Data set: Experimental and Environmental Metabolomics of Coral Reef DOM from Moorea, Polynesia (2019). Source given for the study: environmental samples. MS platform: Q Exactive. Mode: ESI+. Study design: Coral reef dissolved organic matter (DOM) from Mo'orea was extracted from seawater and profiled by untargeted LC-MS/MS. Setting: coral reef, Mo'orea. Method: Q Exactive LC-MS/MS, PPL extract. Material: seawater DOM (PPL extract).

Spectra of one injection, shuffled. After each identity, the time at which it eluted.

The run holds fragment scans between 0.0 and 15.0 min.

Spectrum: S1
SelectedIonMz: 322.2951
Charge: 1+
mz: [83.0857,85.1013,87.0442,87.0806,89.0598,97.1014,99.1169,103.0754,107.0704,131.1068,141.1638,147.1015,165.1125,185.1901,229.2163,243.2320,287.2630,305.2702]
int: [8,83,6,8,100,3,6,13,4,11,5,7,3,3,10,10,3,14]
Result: Likely formula C17H36O4 ([M+NH4]+, ion C17H40NO4+). Class: Organooxygen compounds. Retention time: 10.86 min.
Peak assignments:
  243.2320 C15H31O2+
  229.2163 C14H29O2+
  147.1015 C7H15O3+
  141.1638 C10H21+
  131.1068 C7H15O2+
  107.0704 C4H11O3+
  103.0754 C5H11O2+
  99.1169 C7H15+
  87.0806 C5H11O+
  87.0442 C4H7O2+
  85.1013 C6H13+
  83.0857 C6H11+
Chance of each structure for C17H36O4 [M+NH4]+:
  0.16 CCCCCCCCCCOCCOCCOCC(C)O (in silico)
  0.84 not listed

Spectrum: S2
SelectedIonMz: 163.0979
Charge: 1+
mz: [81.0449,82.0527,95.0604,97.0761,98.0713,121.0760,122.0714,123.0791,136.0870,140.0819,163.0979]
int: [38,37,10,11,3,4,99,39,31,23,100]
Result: Composition C8H11N4+; not identified further. Retention time: 11.46 min.
Peak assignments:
  163.0979 precursor
  136.0870 C7H10N3+
  123.0791 C6H9N3+•
  122.0714 C6H8N3+
  97.0761 C5H9N2+
  95.0604 C5H7N2+
  81.0449 C4H5N2+

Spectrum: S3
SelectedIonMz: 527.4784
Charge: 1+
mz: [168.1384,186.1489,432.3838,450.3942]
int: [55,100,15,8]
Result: Composition C31H63N2O4+; not identified further. Class: Fatty Acyls. Retention time: 11.66 min.
Peak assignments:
  450.3942 C28H52NO3+
  432.3838 C28H50NO2+
  186.1489 C10H20NO2+
  168.1384 C10H18NO+

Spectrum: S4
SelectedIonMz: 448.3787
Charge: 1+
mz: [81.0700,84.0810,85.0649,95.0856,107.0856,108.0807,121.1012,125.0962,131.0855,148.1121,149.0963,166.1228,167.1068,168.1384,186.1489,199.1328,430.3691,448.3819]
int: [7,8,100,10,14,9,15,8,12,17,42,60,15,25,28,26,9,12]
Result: Composition C28H50NO3+; not identified further. Retention time: 11.32 min.
Peak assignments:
  448.3819 precursor
  430.3691 C28H48NO2+
  199.1328 C11H19O3+
  186.1489 C10H20NO2+
  168.1384 C10H18NO+
  167.1068 C10H15O2+
  166.1228 C10H16NO+
  149.0963 C10H13O+
  148.1121 C10H14N+
  131.0855 C10H11+
  125.0962 C8H13O+
  121.1012 C9H13+
  108.0807 C7H10N+
  107.0856 C8H11+
  95.0856 C7H11+
  85.0649 C5H9O+
  84.0810 C5H10N+
  81.0700 C6H9+

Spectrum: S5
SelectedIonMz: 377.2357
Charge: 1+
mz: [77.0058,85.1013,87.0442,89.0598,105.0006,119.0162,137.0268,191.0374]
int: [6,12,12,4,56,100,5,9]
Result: Likely formula C19H36O5S ([M+H]+, ion C19H37O5S+). Class: Carboxylic acids and derivatives. Retention time: 10.89 min.
Peak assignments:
  191.0374 C7H11O4S+
  137.0268 C4H9O3S+
  119.0162 C4H7O2S+
  105.0006 C3H5O2S+
  87.0442 C4H7O2+
  85.1013 C6H13+
  77.0058 C2H5OS+

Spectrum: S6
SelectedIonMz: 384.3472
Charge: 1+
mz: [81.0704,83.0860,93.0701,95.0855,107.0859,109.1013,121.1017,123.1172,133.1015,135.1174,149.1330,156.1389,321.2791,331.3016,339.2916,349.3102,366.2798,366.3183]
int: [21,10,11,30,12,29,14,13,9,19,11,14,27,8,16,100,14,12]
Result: Composition C23H46NO3+; not identified further. Retention time: 11.11 min.
Peak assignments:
  349.3102 C23H41O2+
  321.2791 C21H37O2+
  156.1389 C9H18NO+
  149.1330 C11H17+
  135.1174 C10H15+
  133.1015 C10H13+
  123.1172 C9H15+
  121.1017 C9H13+
  109.1013 C8H13+
  107.0859 C8H11+
  95.0855 C7H11+
  93.0701 C7H9+
  83.0860 C6H11+
  81.0704 C6H9+

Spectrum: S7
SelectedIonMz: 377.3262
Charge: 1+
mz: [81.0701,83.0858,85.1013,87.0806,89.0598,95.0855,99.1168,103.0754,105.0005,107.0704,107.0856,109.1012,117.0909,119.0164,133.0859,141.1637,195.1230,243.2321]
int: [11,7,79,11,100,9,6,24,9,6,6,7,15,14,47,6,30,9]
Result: Likely formula C21H44O5 ([M+H]+, ion C21H45O5+). Class: Organooxygen compounds. Retention time: 11.08 min.
Peak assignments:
  243.2321 C15H31O2+
  195.1230 C8H19O5+
  141.1637 C10H21+
  117.0909 C6H13O2+
  109.1012 C8H13+
  107.0856 C8H11+
  107.0704 C4H11O3+
  103.0754 C5H11O2+
  99.1168 C7H15+
  95.0855 C7H11+
  87.0806 C5H11O+
  85.1013 C6H13+
  83.0858 C6H11+
  81.0701 C6H9+
Chance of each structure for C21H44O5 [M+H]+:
  0.10 2-[2-[2-(2-tridecoxyethoxy)ethoxy]ethoxy]ethanol, CCCCCCCCCCCCCOCCOCCOCCOCCO
  0.90 not listed

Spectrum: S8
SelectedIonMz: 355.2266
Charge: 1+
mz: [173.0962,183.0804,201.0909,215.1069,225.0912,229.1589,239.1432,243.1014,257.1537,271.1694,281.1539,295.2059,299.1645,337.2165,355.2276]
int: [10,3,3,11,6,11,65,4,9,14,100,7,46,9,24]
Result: Composition C23H31O3+; not identified further. Retention time: 10.99 min.
Peak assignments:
  355.2276 precursor
  337.2165 C23H29O2+
  299.1645 C19H23O3+
  295.2059 C21H27O+
  281.1539 C19H21O2+
  271.1694 C18H23O2+
  257.1537 C17H21O2+
  239.1432 C17H19O+
  229.1589 C16H21O+
  225.0912 C15H13O2+
  215.1069 C14H15O2+
  173.0962 C12H13O+

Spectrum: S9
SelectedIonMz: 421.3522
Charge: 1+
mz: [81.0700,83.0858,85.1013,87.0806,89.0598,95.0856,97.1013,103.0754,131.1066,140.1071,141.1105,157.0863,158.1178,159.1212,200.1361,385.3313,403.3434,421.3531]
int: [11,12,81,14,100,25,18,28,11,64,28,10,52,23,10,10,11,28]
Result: Composition C23H49O6+; not identified further. Another ion of the same compound would help confirm this. Retention time: 11.10 min.
Peak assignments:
  421.3531 precursor
  385.3313 C23H45O4+
  157.0863 C8H13O3+
  131.1066 C7H15O2+
  103.0754 C5H11O2+
  97.1013 C7H13+
  95.0856 C7H11+
  87.0806 C5H11O+
  85.1013 C6H13+
  83.0858 C6H11+
  81.0700 C6H9+

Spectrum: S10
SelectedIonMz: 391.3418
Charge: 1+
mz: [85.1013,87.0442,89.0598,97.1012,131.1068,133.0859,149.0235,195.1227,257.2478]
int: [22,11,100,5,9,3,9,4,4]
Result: Composition C22H47O5+; not identified further. Class: Organooxygen compounds. Retention time: 11.34 min.
Peak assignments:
  131.1068 C7H15O2+
  97.1012 C7H13+
  87.0442 C4H7O2+
  85.1013 C6H13+

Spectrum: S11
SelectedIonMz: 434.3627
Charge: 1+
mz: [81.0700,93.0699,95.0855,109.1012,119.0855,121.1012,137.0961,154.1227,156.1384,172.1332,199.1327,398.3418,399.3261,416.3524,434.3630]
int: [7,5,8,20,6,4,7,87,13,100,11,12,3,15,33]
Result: Level 3: related to FA 18:2 amide of gamma-aminobutyric acid, with +C5H8 (+68.0626 Da). Ion C27H48NO3+, neutral C27H47NO3. The formula is firmer than the structure. Retention time: 11.20 min.
Peak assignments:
  434.3630 precursor
  172.1332 C9H18NO2+
  154.1227 C9H16NO+
  121.1012 C9H13+
  119.0855 C9H11+
  109.1012 C8H13+
  95.0855 C7H11+
  93.0699 C7H9+
  81.0700 C6H9+

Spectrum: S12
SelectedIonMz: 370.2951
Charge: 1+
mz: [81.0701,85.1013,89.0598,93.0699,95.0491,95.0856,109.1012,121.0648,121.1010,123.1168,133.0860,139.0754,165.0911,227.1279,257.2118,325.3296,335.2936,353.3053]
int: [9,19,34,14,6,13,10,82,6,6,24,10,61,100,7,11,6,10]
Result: Likely formula C21H36O4 ([M+NH4]+, ion C21H40NO4+). Class: Phenol ethers. Retention time: 10.83 min.
Peak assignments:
  257.2118 C15H29O3+
  227.1279 C12H19O4+
  165.0911 C10H13O2+
  139.0754 C8H11O2+
  123.1168 C9H15+
  121.1010 C9H13+
  121.0648 C8H9O+
  109.1012 C8H13+
  95.0856 C7H11+
  95.0491 C6H7O+
  93.0699 C7H9+
  85.1013 C6H13+
  81.0701 C6H9+
Chance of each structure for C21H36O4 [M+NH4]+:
  0.29 CCCCCCC(C)(C)c1ccc(OCCOCCOCCO)cc1
  0.71 not listed

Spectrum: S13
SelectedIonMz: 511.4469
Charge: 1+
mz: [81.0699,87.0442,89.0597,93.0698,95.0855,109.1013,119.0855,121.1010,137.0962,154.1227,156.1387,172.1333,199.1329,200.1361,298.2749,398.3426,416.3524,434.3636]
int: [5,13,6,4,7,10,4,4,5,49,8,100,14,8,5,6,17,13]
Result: Composition C30H59N2O4+; not identified further. Retention time: 11.22 min.
Peak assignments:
  434.3636 C27H48NO3+
  416.3524 C27H46NO2+
  398.3426 C27H44NO+
  298.2749 C18H36NO2+
  199.1329 C11H19O3+
  172.1333 C9H18NO2+
  156.1387 C9H18NO+
  154.1227 C9H16NO+
  137.0962 C9H13O+
  121.1010 C9H13+
  119.0855 C9H11+
  109.1013 C8H13+
  95.0855 C7H11+
  87.0442 C4H7O2+
  81.0699 C6H9+

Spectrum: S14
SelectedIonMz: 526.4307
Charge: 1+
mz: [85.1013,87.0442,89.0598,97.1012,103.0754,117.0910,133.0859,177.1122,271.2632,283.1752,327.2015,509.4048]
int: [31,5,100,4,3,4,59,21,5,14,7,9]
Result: Likely formula C27H56O8 ([M+NH4]+, ion C27H60NO8+). Class: Organooxygen compounds. Retention time: 11.17 min.
Peak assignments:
  509.4048 C27H57O8+
  327.2015 C14H31O8+
  283.1752 C12H27O7+
  271.2632 C17H35O2+
  117.0910 C6H13O2+
  87.0442 C4H7O2+
  85.1013 C6H13+
Chance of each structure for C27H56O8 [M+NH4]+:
  0.19 CCCCCCCCCCCCCOCCOCCOCCOCCOCCOCCOCCO
  0.10 CCCCCCCCCCCC(C)OCCOCCOCCOCCOCCOCCOCCO (in silico)
  0.71 not listed

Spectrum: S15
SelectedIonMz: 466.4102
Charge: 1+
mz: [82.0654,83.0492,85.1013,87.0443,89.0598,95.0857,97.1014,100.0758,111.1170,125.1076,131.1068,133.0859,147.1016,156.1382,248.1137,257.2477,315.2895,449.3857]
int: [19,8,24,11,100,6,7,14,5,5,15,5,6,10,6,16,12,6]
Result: Likely formula C25H52O6 ([M+NH4]+, ion C25H56NO6+). Class: Organooxygen compounds. Retention time: 11.52 min.
Peak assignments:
  156.1382 C9H18NO+
  147.1016 C7H15O3+
  131.1068 C7H15O2+
  111.1170 C8H15+
  97.1014 C7H13+
  95.0857 C7H11+
  87.0443 C4H7O2+
  85.1013 C6H13+
  83.0492 C5H7O+
Chance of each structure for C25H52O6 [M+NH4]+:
  0.11 CCCCCCCCCCCCOCCOCCOCC(C)OCC(C)OCC(C)O (in silico)
  0.06 CCCCCCCCCCCCOCC(C)OCC(C)OCC(C)OCCOCCO
  0.83 not listed

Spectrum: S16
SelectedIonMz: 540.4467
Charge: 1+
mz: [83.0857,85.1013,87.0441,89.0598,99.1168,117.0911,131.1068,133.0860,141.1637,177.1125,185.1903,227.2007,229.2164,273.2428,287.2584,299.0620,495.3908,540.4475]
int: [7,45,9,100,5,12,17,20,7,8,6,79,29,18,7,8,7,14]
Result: Likely formula C28H58O8 ([M+NH4]+, ion C28H62NO8+). Class: Organooxygen compounds. Retention time: 10.81 min.
Peak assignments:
  540.4475 precursor
  495.3908 C26H55O8+
  287.2584 C17H35O3+
  273.2428 C16H33O3+
  229.2164 C14H29O2+
  227.2007 C14H27O2+
  185.1903 C12H25O+
  141.1637 C10H21+
  131.1068 C7H15O2+
  117.0911 C6H13O2+
  99.1168 C7H15+
  87.0441 C4H7O2+
  85.1013 C6H13+
  83.0857 C6H11+

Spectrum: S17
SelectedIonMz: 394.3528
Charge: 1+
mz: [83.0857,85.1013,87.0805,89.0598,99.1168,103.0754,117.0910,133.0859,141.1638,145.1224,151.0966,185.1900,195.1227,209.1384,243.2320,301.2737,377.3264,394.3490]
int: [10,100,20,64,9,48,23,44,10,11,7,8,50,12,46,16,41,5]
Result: Likely formula C21H44O5 ([M+NH4]+, ion C21H48NO5+). Class: Organooxygen compounds. Retention time: 11.10 min.
Peak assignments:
  394.3490 precursor
  377.3264 C21H45O5+
  301.2737 C18H37O3+
  209.1384 C9H21O5+
  195.1227 C8H19O5+
  185.1900 C12H25O+
  151.0966 C6H15O4+
  145.1224 C8H17O2+
  141.1638 C10H21+
  117.0910 C6H13O2+
  103.0754 C5H11O2+
  99.1168 C7H15+
  87.0805 C5H11O+
  85.1013 C6H13+
  83.0857 C6H11+
Chance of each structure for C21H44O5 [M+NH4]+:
  0.27 2-[2-[2-(2-tridecoxyethoxy)ethoxy]ethoxy]ethanol, CCCCCCCCCCCCCOCCOCCOCCOCCO
  0.04 CCCCCCCCCCCCOCCCOCCOCCOCCO (in silico)
  0.69 not listed

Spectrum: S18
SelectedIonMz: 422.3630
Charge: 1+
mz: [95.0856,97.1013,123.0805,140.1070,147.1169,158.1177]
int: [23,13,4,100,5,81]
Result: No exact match. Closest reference: FA 18:1 amide of gamma-aminobutyric acid ([M+H]+ 368.3159), shifted by +54.0470 (+C4H6). So [M+H]+ of C26H47NO3. The formula is firmer than the structure. Retention time: 11.42 min.
Peak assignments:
  158.1177 C8H16NO2+
  147.1169 C11H15+
  140.1070 C8H14NO+
  123.0805 C8H11O+
  97.1013 C7H13+
  95.0856 C7H11+

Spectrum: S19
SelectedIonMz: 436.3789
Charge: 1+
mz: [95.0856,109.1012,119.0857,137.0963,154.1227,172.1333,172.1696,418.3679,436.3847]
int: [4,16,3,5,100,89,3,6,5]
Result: Level 3: related to FA 18:1 amide of gamma-aminobutyric acid, with +C5H8 (+68.0626 Da). Ion C27H50NO3+, neutral C27H49NO3. Treat the relationship as a lead only. Retention time: 11.58 min.
Peak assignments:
  172.1333 C9H18NO2+
  154.1227 C9H16NO+
  137.0963 C9H13O+
  109.1012 C8H13+
  95.0856 C7H11+

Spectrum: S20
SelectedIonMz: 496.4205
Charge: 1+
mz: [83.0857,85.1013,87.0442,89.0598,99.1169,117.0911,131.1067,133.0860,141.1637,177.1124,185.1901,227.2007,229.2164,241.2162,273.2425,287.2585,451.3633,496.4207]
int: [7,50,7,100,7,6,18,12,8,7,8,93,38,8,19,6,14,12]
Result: Likely formula C26H54O7 ([M+NH4]+, ion C26H58NO7+). Class: Organooxygen compounds. Retention time: 10.84 min.
Peak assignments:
  496.4207 precursor
  451.3633 C24H51O7+
  241.2162 C15H29O2+
  229.2164 C14H29O2+
  227.2007 C14H27O2+
  185.1901 C12H25O+
  141.1637 C10H21+
  131.1067 C7H15O2+
  117.0911 C6H13O2+
  99.1169 C7H15+
  87.0442 C4H7O2+
  85.1013 C6H13+
  83.0857 C6H11+

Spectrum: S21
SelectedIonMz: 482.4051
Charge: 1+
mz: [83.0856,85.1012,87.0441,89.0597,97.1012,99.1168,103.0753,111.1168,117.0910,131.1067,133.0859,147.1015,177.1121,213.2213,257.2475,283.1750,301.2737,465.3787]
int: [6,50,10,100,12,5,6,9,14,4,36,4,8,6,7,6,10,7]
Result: Likely formula C25H52O7 ([M+NH4]+, ion C25H56NO7+). Class: Organooxygen compounds. Retention time: 11.09 min.
Peak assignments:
  465.3787 C25H53O7+
  283.1750 C12H27O7+
  257.2475 C16H33O2+
  213.2213 C14H29O+
  147.1015 C7H15O3+
  131.1067 C7H15O2+
  117.0910 C6H13O2+
  111.1168 C8H15+
  103.0753 C5H11O2+
  99.1168 C7H15+
  97.1012 C7H13+
  87.0441 C4H7O2+
  85.1012 C6H13+
  83.0856 C6H11+
Chance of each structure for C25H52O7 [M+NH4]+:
  0.30 CCCCCCCCCCCCCOCCOCCOCCOCCOCCOCCO
  0.09 CC(C)CCCCCCCCCCOCCOCCOCCOCCOCCOCCO
  0.61 not listed

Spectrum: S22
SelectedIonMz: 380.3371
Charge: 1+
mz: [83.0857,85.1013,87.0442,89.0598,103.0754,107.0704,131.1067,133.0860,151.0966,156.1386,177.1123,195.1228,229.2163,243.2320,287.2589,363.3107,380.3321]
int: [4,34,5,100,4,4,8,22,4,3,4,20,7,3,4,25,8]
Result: 3,6,9,12-Tetraoxatetracosan-1-ol, CCCCCCCCCCCCOCCOCCOCCOCCO or a close isomer (C20H42O5, [M+NH4]+). Class: Organooxygen compounds. Retention time: 11.11 min.
Peak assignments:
  363.3107 C20H43O5+
  287.2589 C17H35O3+
  195.1228 C8H19O5+
  131.1067 C7H15O2+
  107.0704 C4H11O3+
  87.0442 C4H7O2+
  85.1013 C6H13+
  83.0857 C6H11+
Chance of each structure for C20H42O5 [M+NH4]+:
  0.32 3,6,9,12-Tetraoxatetracosan-1-ol, CCCCCCCCCCCCOCCOCCOCCOCCO
  0.07 CCCCCCCCCCOCCOCCOCC(C)OCC(C)O (in silico)
  0.61 not listed

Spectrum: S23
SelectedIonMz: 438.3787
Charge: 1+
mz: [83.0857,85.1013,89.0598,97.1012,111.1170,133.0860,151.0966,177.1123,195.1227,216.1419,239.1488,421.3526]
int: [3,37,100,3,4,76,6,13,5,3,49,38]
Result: Likely formula C23H48O6 ([M+NH4]+, ion C23H52NO6+). Class: Organooxygen compounds. Retention time: 10.94 min.
Peak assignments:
  421.3526 C23H49O6+
  239.1488 C10H23O6+
  195.1227 C8H19O5+
  151.0966 C6H15O4+
  85.1013 C6H13+
Chance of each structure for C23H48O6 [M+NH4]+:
  0.30 2-[2-[2-[2-(2-tridecoxyethoxy)ethoxy]ethoxy]ethoxy]ethanol, CCCCCCCCCCCCCOCCOCCOCCOCCOCCO
  0.70 not listed

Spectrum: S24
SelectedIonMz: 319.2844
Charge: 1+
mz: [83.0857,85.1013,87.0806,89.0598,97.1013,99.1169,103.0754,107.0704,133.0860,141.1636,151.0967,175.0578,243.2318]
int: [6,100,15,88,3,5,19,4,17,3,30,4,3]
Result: Likely formula C18H38O4 ([M+H]+, ion C18H39O4+). Class: Organooxygen compounds. Retention time: 11.03 min.
Peak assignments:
  151.0967 C6H15O4+
  107.0704 C4H11O3+
  103.0754 C5H11O2+
  99.1169 C7H15+
  87.0806 C5H11O+
  85.1013 C6H13+
  83.0857 C6H11+
Chance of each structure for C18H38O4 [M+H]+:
  0.18 Triethylene Glycol Monododecyl Ether, CCCCCCCCCCCCOCCOCCOCCO
  0.04 2-[2-[2-(3-methylundecoxy)ethoxy]ethoxy]ethanol, CCCCCCCCC(C)CCOCCOCCOCCO
  0.78 not listed
